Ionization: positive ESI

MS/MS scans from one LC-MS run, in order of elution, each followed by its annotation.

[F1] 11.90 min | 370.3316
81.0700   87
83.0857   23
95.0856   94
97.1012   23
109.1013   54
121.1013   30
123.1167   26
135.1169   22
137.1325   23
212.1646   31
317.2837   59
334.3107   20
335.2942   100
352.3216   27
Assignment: Main product ions: 335.2942 C22H39O2+, 95.0856 C7H11+. Ion formula C22H44NO3+; adduct and structure open. Confidence 0.99.

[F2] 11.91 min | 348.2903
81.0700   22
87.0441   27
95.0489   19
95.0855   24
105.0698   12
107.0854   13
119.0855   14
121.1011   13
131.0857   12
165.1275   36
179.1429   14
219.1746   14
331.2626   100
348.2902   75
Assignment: Ion formula C22H38NO2+; adduct and structure open. Confidence 0.99.

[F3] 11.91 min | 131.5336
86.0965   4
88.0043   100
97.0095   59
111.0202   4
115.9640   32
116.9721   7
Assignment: Unknown.

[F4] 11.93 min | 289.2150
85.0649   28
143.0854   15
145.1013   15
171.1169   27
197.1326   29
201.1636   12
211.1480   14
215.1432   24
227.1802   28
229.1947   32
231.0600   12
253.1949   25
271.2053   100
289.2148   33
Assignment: Peaks explained: 271.2053 C19H27O+, 229.1947 C17H25+, 85.0649 C5H9O+. Ion formula C19H29O2+; adduct and structure open. Confidence 1.00.

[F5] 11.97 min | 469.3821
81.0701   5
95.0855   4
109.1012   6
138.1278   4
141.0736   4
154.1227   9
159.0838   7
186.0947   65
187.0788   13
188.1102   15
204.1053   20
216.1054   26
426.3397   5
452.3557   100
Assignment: Formula only (level 4): ion C27H53N2O2S+; adduct uncertain.

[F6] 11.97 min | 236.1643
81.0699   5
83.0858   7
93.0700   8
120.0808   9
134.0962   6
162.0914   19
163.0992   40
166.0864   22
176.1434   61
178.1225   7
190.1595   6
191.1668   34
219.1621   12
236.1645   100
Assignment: Main product ions: 176.1434 C12H18N+, 166.0864 C9H12NO2+. Likely formula C14H21NO2 ([M+H]+, ion C14H22NO2+). Confidence 0.94.

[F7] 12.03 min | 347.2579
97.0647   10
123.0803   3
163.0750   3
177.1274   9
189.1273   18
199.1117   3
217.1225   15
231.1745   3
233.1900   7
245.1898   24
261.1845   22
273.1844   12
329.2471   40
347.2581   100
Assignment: Fragments: 329.2471 C22H33O2+, 273.1844 C18H25O2+, 261.1845 C17H25O2+, 245.1898 C17H25O+, 217.1225 C14H17O2+, 189.1273 C13H17O+. Ion formula C22H35O3+; adduct and structure open. Confidence 0.99.

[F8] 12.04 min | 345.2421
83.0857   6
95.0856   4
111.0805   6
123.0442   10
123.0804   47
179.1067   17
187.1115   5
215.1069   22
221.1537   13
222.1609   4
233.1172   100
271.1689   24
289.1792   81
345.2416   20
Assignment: Peaks explained: 289.1792 C18H25O3+, 271.1689 C18H23O2+, 233.1172 C14H17O3+, 215.1069 C14H15O2+, 179.1067 C11H15O2+, 123.0804 C8H11O+. Ion formula C22H33O3+; adduct and structure open. Confidence 0.99.

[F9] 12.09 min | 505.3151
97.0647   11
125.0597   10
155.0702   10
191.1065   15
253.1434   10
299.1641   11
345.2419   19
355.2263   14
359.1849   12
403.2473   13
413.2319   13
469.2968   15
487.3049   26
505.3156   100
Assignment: Main product ions: 487.3049 C29H43O6+, 469.2968 C29H41O5+, 345.2419 C22H33O3+, 191.1065 C12H15O2+. Best ion formula, uncertain: C29H45O7+. Confidence 0.78.

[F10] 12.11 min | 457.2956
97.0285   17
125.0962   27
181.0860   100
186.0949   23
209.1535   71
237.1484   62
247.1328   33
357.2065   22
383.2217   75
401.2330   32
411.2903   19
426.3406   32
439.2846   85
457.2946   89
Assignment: Ion formula C28H41O5+; adduct and structure open. Confidence 0.99.

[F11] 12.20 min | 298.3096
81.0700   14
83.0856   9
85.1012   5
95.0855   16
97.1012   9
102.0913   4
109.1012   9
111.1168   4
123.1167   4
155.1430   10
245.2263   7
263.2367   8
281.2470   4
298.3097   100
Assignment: Main product ions: 95.0855 C7H11+, 81.0700 C6H9+. Ion formula C19H40NO+; adduct and structure open. Confidence 0.96.

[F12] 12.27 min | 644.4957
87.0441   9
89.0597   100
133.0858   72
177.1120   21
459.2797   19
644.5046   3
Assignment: Main product ions: 177.1120 C8H17O4+, 133.0858 C6H13O3+, 89.0597 C4H9O2+. Likely formula C32H66O11 ([M+NH4]+, ion C32H70NO11+). Class: Organooxygen compounds. Confidence 0.90.
Possible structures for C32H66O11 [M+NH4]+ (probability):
- CCCCCCCCCCCCOCCOCCOCCOCCOCCOCCOCCOCCOCCOCCO: 0.37
- CC(C)CC(C)CC(CC(C)C)OCCOCCOCCOCCOCCOCCOCCOCCOCCOCCO: 0.06
- CCCCCCCCCCC(C)OCCOCCOCCOCCOCCOCCOCCOCCOCCOCCO (in silico): 0.04
- other: 0.53

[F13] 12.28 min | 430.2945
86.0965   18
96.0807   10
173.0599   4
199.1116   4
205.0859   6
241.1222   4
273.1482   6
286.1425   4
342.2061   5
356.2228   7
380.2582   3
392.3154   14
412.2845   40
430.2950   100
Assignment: Peaks explained: 412.2845 C26H38NO3+, 86.0965 C5H12N+. Ion formula C26H40NO4+; adduct and structure open. Confidence 0.99.

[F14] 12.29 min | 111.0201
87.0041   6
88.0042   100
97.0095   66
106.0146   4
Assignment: No annotation.

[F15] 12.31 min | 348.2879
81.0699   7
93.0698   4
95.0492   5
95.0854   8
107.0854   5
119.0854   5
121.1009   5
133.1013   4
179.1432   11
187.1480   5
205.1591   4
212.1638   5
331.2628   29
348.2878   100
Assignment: Assigned ions: 331.2628 C22H35O2+, 179.1432 C12H19O+, 95.0854 C7H11+, 81.0699 C6H9+. Ion formula C22H38NO2+; adduct and structure open. Confidence 0.99.

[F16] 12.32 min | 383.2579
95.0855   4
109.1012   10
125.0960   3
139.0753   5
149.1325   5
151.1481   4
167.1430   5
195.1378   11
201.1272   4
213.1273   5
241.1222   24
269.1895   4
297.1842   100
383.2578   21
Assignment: Fragments: 297.1842 C20H25O2+, 241.1222 C16H17O2+. Ion formula C25H35O3+; adduct and structure open. Confidence 0.99.

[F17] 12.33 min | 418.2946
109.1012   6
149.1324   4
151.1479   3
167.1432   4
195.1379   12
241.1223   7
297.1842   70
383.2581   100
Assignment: Assigned ions: 383.2581 C25H35O3+, 195.1379 C12H19O2+, 109.1012 C8H13+. Likely formula C25H36O4 ([M+NH4]+, ion C25H40NO4+). Confidence 0.95.

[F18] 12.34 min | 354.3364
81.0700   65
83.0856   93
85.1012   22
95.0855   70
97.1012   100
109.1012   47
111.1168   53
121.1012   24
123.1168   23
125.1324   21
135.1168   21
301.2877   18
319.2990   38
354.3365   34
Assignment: Fragment formulas: 111.1168 C8H15+, 109.1012 C8H13+, 97.1012 C7H13+, 95.0855 C7H11+, 83.0856 C6H11+, 81.0700 C6H9+. Ion formula C22H44NO2+; adduct and structure open. Confidence 0.96.

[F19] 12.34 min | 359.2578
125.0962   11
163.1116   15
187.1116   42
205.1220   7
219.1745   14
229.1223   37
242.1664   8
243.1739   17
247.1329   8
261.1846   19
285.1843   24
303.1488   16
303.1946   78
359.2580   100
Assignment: Peaks explained: 303.1946 C19H27O3+, 229.1223 C15H17O2+, 187.1116 C13H15O+. Ion formula C23H35O3+; adduct and structure open. Class: Benzene and substituted derivatives. Confidence 1.00.

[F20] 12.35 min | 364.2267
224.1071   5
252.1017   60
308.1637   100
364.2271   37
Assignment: Main product ions: 308.1637 C20H22NO2+, 252.1017 C16H14NO2+, 224.1071 C15H14NO+. Likely formula C24H29NO2 ([M+H]+, ion C24H30NO2+). Confidence 0.86.
Possible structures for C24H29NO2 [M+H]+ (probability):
- COc1c(C(C)(C)C)cc(-c2cc3ccccn3c2C=O)cc1C(C)(C)C: 0.07
- CCC(C)c1cc(-c2cc3ccccn3c2C=O)cc(C(C)CC)c1OC: 0.06
- other: 0.87

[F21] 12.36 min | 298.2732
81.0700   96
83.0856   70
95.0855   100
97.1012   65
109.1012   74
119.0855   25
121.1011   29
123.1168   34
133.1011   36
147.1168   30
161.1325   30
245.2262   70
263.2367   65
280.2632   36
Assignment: Ion formula C18H36NO2+; adduct and structure open. Class: Fatty Acyls. Confidence 1.00.

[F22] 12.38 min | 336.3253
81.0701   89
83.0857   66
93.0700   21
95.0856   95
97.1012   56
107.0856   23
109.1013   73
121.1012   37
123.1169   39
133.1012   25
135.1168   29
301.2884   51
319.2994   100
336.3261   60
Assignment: Assigned ions: 319.2994 C22H39O+, 95.0856 C7H11+, 81.0701 C6H9+. Ion formula C22H42NO+; adduct and structure open. Confidence 0.99.

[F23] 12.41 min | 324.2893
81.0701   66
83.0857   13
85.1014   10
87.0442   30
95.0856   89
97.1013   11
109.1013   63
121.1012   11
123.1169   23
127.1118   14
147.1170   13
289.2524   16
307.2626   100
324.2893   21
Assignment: Fragment formulas: 307.2626 C20H35O2+, 109.1013 C8H13+, 95.0856 C7H11+, 81.0701 C6H9+. Ion formula C20H38NO2+; adduct and structure open. Confidence 1.00.

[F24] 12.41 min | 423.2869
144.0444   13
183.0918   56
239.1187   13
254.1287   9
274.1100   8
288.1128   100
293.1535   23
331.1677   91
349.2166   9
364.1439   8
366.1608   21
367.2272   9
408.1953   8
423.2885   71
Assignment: Unknown.

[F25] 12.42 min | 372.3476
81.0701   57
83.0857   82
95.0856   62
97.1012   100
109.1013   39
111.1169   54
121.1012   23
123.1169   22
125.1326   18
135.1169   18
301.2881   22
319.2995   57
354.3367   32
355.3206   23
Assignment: Ion formula C22H46NO3+; adduct and structure open. Confidence 1.00.

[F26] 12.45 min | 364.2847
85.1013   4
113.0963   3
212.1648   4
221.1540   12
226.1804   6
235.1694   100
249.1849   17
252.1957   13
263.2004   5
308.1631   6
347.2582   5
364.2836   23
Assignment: Best ion formula, uncertain: C22H38NO3+. Confidence 0.81.

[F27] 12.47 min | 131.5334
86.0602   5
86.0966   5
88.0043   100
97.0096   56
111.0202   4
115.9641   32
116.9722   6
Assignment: Unknown.

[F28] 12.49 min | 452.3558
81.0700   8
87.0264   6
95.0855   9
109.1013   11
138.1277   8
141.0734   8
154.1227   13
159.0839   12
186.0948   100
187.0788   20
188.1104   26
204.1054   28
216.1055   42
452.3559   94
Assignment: Fragment formulas: 216.1055 C10H18NO2S+, 204.1054 C9H18NO2S+, 188.1104 C9H18NOS+, 186.0948 C9H16NOS+. C27H50NO2S+ fits the precursor and fragments; [M+H]+ of C27H49NO2S. Structure not assigned.

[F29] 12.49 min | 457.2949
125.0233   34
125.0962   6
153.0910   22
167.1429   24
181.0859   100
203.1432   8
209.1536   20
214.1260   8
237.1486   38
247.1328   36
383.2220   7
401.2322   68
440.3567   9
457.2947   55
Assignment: Main product ions: 401.2322 C24H33O5+, 181.0859 C10H13O3+. Ion formula C28H41O5+; adduct and structure open. Confidence 0.97.

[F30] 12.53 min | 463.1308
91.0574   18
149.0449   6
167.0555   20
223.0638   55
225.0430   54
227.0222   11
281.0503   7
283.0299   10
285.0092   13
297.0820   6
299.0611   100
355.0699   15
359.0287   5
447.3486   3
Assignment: Assigned ions: 359.0287 C17H9F2N2O3S+, 91.0574 C4H11S+. Ion formula C23H22F3N2O3S+; adduct and structure open. Confidence 0.92.
